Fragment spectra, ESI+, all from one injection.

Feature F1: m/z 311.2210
67.0544[24.5] C5H7+
69.0700[27.4] C5H9+
81.0699[46.2] C6H9+
93.0699[30.4] C7H9+
95.0856[36.0] C7H11+
97.0649[20.9] C6H9O+
107.0856[20.8] C8H11+
109.1013[21.2] C8H13+
121.1012[50.1] C9H13+
139.1118[59.6] C9H15O+
149.1325[39.7] C11H17+
203.1279[62.8] C10H19O4+
231.1593[44.4] C12H23O4+
251.2006[20.2] C16H27O2+
275.2007[66.2] C18H27O2+
293.2111[100.0] C18H29O3+
294.2144[18.3]
311.2213[58.6] C18H31O4+ precursor
-> The ion is C18H31O4+. tR 5.3 min.

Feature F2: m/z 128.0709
55.0546[4.6] C4H7+
82.0652[79.0] C5H8N+
83.0685[4.9]
84.0444[4.1] C4H6NO+
86.0601[5.1] C4H8NO+
100.0758[11.5] C5H10NO+
110.0602[6.1] C6H8NO+
128.0707[100.0] C6H10NO2+ precursor
-> The ion is C6H10NO2+. tR 4.7 min.

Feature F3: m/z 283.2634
57.0702[100.0] C4H9+
69.0700[61.5] C5H9+
71.0856[85.3] C5H11+
81.0700[59.3] C6H9+
83.0855[73.1] C6H11+
85.1012[54.5] C6H13+
95.0856[66.4] C7H11+
97.0649[38.6] C6H9O+
97.1012[60.4] C7H13+
107.0856[39.8] C8H11+
109.1013[38.6] C8H13+
121.1012[54.8] C9H13+
125.0962[33.2] C8H13O+
135.1170[61.3] C10H15+
149.1326[47.0] C11H17+
181.0860[66.2]
247.2419[55.9] C18H31+
265.2524[37.1] C18H33O+
-> The ion is C18H35O2+. tR 4.9 min.

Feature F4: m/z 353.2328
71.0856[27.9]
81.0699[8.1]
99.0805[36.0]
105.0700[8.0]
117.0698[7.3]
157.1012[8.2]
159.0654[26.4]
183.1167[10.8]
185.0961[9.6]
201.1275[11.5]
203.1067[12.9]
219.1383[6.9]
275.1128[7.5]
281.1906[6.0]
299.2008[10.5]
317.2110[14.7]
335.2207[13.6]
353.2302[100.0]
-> No confident match or formula. tR 4.8 min.

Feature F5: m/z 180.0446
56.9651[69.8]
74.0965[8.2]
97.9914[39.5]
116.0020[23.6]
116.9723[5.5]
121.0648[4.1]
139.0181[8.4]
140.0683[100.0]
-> Unknown. tR 4.3 min.

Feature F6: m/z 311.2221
67.0544[16.6] C5H7+
81.0700[30.1] C6H9+
93.0700[17.4] C7H9+
95.0492[23.1] C6H7O+
95.0856[28.5] C7H11+
107.0856[17.6] C8H11+
109.0649[23.0] C7H9O+
113.0598[18.0] C6H9O2+
121.1012[23.4] C9H13+
123.0805[33.0] C8H11O+
127.0755[25.9] C7H11O2+
133.1013[20.2] C10H13+
237.1486[18.0] C14H21O3+
251.1623[25.9]
275.2007[79.7] C18H27O2+
293.2113[100.0] C18H29O3+
294.2145[19.0]
311.2211[38.7] C18H31O4+ precursor
-> The ion is C18H31O4+. tR 5.2 min.

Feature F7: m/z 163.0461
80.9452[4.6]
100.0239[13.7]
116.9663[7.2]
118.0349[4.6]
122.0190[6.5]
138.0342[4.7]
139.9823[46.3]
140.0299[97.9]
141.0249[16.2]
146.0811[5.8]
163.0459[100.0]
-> No confident match or formula. tR 4.4 min.

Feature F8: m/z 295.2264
55.0182[12.4] C3H3O+
67.0544[10.1] C5H7+
69.0700[8.0] C5H9+
81.0699[15.4] C6H9+
83.0855[11.9] C6H11+
93.0699[15.5] C7H9+
95.0855[19.9] C7H11+
97.1012[7.5] C7H13+
107.0856[11.3] C8H11+
109.1012[11.9] C8H13+
111.0805[66.1] C7H11O+
119.0855[7.8] C9H11+
121.1012[10.8] C9H13+
133.1013[7.6] C10H13+
135.1169[7.9] C10H15+
175.1482[9.4] C13H19+
277.2163[28.5] C18H29O2+
295.2266[100.0] C18H31O3+ precursor
-> The ion is C18H31O3+. tR 5.2 min.

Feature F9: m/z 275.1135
57.0338[23.7] C3H5O+
117.0546[9.9] C5H9O3+
159.0653[100.0] C7H11O4+
160.0685[6.7]
210.9510[4.2]
275.1133[5.8] C12H19O7+ precursor
-> The ion is C12H19O7+. Possibly formed in the source. tR 4.6 min.

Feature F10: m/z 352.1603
57.0338[8.8] C3H5O+
117.0547[5.5] C5H9O3+
159.0652[100.0] C7H11O4+
160.0686[6.3]
275.1127[28.7] C12H19O7+
-> Likely formula C14H22O9 ([M+NH4]+, ion C14H26NO9+). tR 4.4 min.
Ranked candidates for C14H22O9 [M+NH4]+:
[2-acetyloxy-3-(2,3-diacetyloxypropoxy)propyl] acetate, CC(=O)OCC(COCC(COC(C)=O)OC(C)=O)OC(C)=O 0.45
CC(=O)OCC(COC(C)=O)OC(COC(C)=O)COC(C)=O 0.13
CC(=O)OCC(COC(C)=O)OCC(COC(C)=O)OC(C)=O 0.09
something else 0.33

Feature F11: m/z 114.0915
68.0496[10.0] C4H6N+
69.0336[20.3] C4H5O+
69.0700[6.0] C5H9+
70.0287[1.1] C3H4NO+
70.0370[1.1]
70.0652[2.1] C4H8N+
72.0444[1.6] C3H6NO+
72.0808[1.8] C4H10N+
72.9372[1.7]
79.0543[4.0] C6H7+
86.0602[2.1] C4H8NO+
86.0713[5.1]
87.0441[1.7]
96.0443[1.8]
96.0808[4.7] C6H10N+
97.0648[2.1] C6H9O+
104.0820[1.2]
114.0914[100.0] C6H12NO+ precursor
-> The ion is C6H12NO+. tR 4.4 min.

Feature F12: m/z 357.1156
159.0653[24.7] C7H11O4+
237.0735[8.6] C10H14NaO5+
275.1128[4.7] C12H19O7+
297.0945[96.1] C12H18NaO7+
298.0980[11.7]
357.1156[100.0] C14H22NaO9+ precursor
-> Likely formula C14H22O9 ([M+Na]+, ion C14H22NaO9+). tR 4.5 min.
Ranked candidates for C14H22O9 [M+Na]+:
[2-acetyloxy-3-(2,3-diacetyloxypropoxy)propyl] acetate, CC(=O)OCC(COCC(COC(C)=O)OC(C)=O)OC(C)=O 0.43
CC(=O)OCC(COC(C)=O)OCC(COC(C)=O)OC(C)=O 0.13
CC(=O)OCC(COC(C)=O)OC(COC(C)=O)COC(C)=O 0.09
something else 0.35

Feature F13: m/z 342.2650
60.0810[12.2] C3H10N+
85.0284[100.0] C4H5O2+
163.1481[5.4] C12H19+
240.2322[6.2] C15H30NO+
283.1905[8.9] C16H27O4+
342.2637[56.3] C19H36NO4+ precursor
-> [M+H]+ of CAR 12:1, C19H35NO4 (rule-based lipid annotation). The chain is known only by its carbons and double bonds. tR 5.3 min.

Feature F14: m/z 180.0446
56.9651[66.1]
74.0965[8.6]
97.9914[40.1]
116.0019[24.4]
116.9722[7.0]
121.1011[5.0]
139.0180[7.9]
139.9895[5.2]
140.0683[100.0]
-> No annotation. tR 4.5 min.

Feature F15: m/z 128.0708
55.0546[4.4] C4H7+
82.0652[83.5] C5H8N+
83.0684[4.2]
84.0444[4.1] C4H6NO+
86.0600[5.3] C4H8NO+
100.0758[10.4] C5H10NO+
110.0601[5.9] C6H8NO+
128.0707[100.0] C6H10NO2+ precursor
-> The ion is C6H10NO2+. tR 4.5 min.

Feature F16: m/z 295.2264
67.0544[12.7] C5H7+
69.0700[14.6] C5H9+
71.0856[15.3] C5H11+
81.0700[18.7] C6H9+
93.0699[13.8] C7H9+
95.0856[18.5] C7H11+
99.0805[14.8] C6H11O+
107.0856[10.4] C8H11+
109.1013[11.8] C8H13+
113.0961[8.9] C7H13O+
119.0856[10.7] C9H11+
121.1013[15.6] C9H13+
135.1169[9.1] C10H15+
139.1119[15.4] C9H15O+
151.1118[11.9] C10H15O+
277.2164[62.7] C18H29O2+
278.2197[12.8]
295.2268[100.0] C18H31O3+ precursor
-> The ion is C18H31O3+. tR 5.3 min.

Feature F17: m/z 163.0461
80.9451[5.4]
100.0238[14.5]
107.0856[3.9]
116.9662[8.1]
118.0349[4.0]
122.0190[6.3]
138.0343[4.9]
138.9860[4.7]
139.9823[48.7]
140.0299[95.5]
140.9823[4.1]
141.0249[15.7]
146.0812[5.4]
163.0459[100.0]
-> Not annotated. tR 4.6 min.

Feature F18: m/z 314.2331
60.0810[12.0] C3H10N+
85.0284[100.0] C4H5O2+
135.1168[4.6] C10H15+
255.1590[11.1] C14H23O4+
314.2325[62.9] C17H32NO4+ precursor
-> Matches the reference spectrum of CAR 10:1: C17H32NO4, ion [M]+. tR 4.7 min.

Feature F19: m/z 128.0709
55.0546[4.4] C4H7+
82.0652[82.2] C5H8N+
83.0684[4.6]
84.0444[4.8] C4H6NO+
86.0600[5.8] C4H8NO+
100.0758[10.2] C5H10NO+
110.0601[5.3] C6H8NO+
128.0707[100.0] C6H10NO2+ precursor
-> The ion is C6H10NO2+. Likely class: Carboxylic acids and derivatives. tR 4.6 min.

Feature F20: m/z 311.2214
67.0543[21.9] C5H7+
81.0699[31.2] C6H9+
83.0854[19.6] C6H11+
85.0648[17.5] C5H9O+
93.0699[20.2] C7H9+
95.0855[34.4] C7H11+
107.0856[27.6] C8H11+
109.1011[19.4] C8H13+
111.0805[22.1] C7H11O+
117.0547[31.3] C5H9O3+
121.1012[28.8] C9H13+
125.0960[25.2] C8H13O+
149.0961[23.3] C10H13O+
159.0652[21.6] C7H11O4+
275.2007[100.0] C18H27O2+
276.2040[19.7]
293.2112[85.6] C18H29O3+
311.2211[27.1] C18H31O4+ precursor
-> The ion is C18H31O4+. tR 5.0 min.

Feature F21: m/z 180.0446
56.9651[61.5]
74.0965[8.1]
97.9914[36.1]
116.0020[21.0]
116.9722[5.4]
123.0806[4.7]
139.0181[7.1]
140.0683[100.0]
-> Unknown. tR 4.4 min.

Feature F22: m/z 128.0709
55.0546[4.1] C4H7+
82.0652[86.5] C5H8N+
83.0684[5.0]
84.0445[4.0] C4H6NO+
86.0600[5.5] C4H8NO+
100.0758[11.2] C5H10NO+
110.0602[6.0] C6H8NO+
128.0707[100.0] C6H10NO2+ precursor
-> The ion is C6H10NO2+. Likely class: Carboxylic acids and derivatives. tR 5.0 min.

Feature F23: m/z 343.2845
57.0702[60.0] C4H9+
67.0544[44.8] C5H7+
69.0700[51.5] C5H9+
71.0856[54.8] C5H11+
81.0700[55.3] C6H9+
83.0855[61.5] C6H11+
95.0855[53.8] C7H11+
109.1013[57.7] C8H13+
111.0441[68.7] C6H7O2+
121.1012[49.9] C9H13+
135.1168[69.4] C10H15+
153.1273[58.4] C10H17O+
163.1115[87.5] C11H15O+
181.1222[98.4] C11H17O2+
191.1068[78.3]
227.1275[79.1]
247.2417[68.2] C18H31+
265.2530[100.0] C18H33O+
-> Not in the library, but it fragments like Methyl 12-hydroxyoctadecanoate (CCCCCCC(O)CCCCCCCCCCC(=O)OC) offset by +27.9949 = +CO. Formula C20H38O4, [M+H]+. The formula is firmer than the structure. tR 4.5 min.

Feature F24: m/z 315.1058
57.0338[1.5] C3H5O+
69.0700[1.9] C5H9+
81.0700[2.6] C6H9+
85.0284[2.2] C4H5O2+
95.0858[3.5] C7H11+
109.1012[2.1] C8H13+
117.0547[7.0] C5H9O3+
121.1012[1.9] C9H13+
133.0646[1.8] C9H9O+
135.1170[1.8] C10H15+
153.1278[5.6] C10H17O+
233.1023[2.4] C10H17O6+
255.0840[29.6] C10H16NaO6+
256.0870[3.6]
273.0747[2.5]
291.0827[2.1]
297.2213[5.7]
315.1052[100.0] C12H20NaO8+ precursor
-> Likely formula C12H20O8 ([M+Na]+, ion C12H20NaO8+). tR 4.5 min.
Ranked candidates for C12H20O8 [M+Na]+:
[3-(2,3-diacetyloxypropoxy)-2-hydroxypropyl] acetate, CC(=O)OCC(O)COCC(COC(C)=O)OC(C)=O 0.30
CC(=O)OCC(COCC(CO)OC(C)=O)OC(C)=O 0.19
[2-(2,3-diacetyloxypropoxy)-3-hydroxypropyl] acetate, CC(=O)OCC(CO)OCC(COC(C)=O)OC(C)=O 0.08
[3-acetyloxy-2-(2-acetyloxy-1-methoxyethoxy)propyl] acetate, COC(COC(C)=O)OC(COC(C)=O)COC(C)=O 0.03
something else 0.40

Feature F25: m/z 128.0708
55.0545[4.7] C4H7+
82.0652[82.8] C5H8N+
83.0684[4.4]
84.0445[3.5] C4H6NO+
86.0601[5.7] C4H8NO+
100.0758[10.5] C5H10NO+
110.0601[5.2] C6H8NO+
128.0707[100.0] C6H10NO2+ precursor
-> The ion is C6H10NO2+. Likely class: Carboxylic acids and derivatives. tR 4.4 min.

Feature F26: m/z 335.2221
69.0700[41.2] C5H9+
71.0856[91.5] C5H11+
81.0699[22.5] C6H9+
91.0542[32.4] C7H7+
93.0699[21.1] C7H9+
99.0805[80.6] C6H11O+
105.0700[20.2] C8H9+
117.0699[48.8] C9H9+
139.1118[59.2] C9H15O+
157.1012[31.6] C12H13+
161.0962[36.9] C11H13O+
183.1169[23.7] C14H15+
185.0964[28.0]
201.1275[26.6] C14H17O+
203.1070[29.7] C13H15O2+
299.2007[33.2] C20H27O2+
317.2110[43.4] C20H29O3+
335.2212[100.0] C20H31O4+ precursor
-> The ion is C20H31O4+. tR 4.8 min.

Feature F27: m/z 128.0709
55.0546[3.9] C4H7+
82.0652[83.7] C5H8N+
83.0684[4.4]
84.0444[4.2] C4H6NO+
86.0601[5.1] C4H8NO+
100.0758[9.8] C5H10NO+
110.0601[5.9] C6H8NO+
128.0707[100.0] C6H10NO2+ precursor
-> The ion is C6H10NO2+. tR 5.1 min.

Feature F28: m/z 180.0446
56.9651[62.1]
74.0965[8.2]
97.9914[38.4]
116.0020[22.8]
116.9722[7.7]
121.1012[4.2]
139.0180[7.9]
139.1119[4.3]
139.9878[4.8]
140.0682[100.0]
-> Not annotated. tR 4.6 min.

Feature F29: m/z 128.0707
55.0546[3.9] C4H7+
82.0652[85.0] C5H8N+
83.0685[5.3]
84.0443[3.7] C4H6NO+
86.0601[4.8] C4H8NO+
100.0758[10.5] C5H10NO+
110.0601[5.6] C6H8NO+
128.0707[100.0] C6H10NO2+ precursor
-> The ion is C6H10NO2+. tR 4.9 min.

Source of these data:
Species: Baboon
Mass spectrometer: Q Exactive
Preparation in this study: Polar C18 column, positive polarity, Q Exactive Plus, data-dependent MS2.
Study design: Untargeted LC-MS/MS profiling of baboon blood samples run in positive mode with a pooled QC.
Sample: material: blood; method: Polar C18, positive polarity, Q Exactive Plus, ddMS2
Study: UTEP Baboon Blood Polar-C18 Positive-Polarity QExactivePlus ddMS2
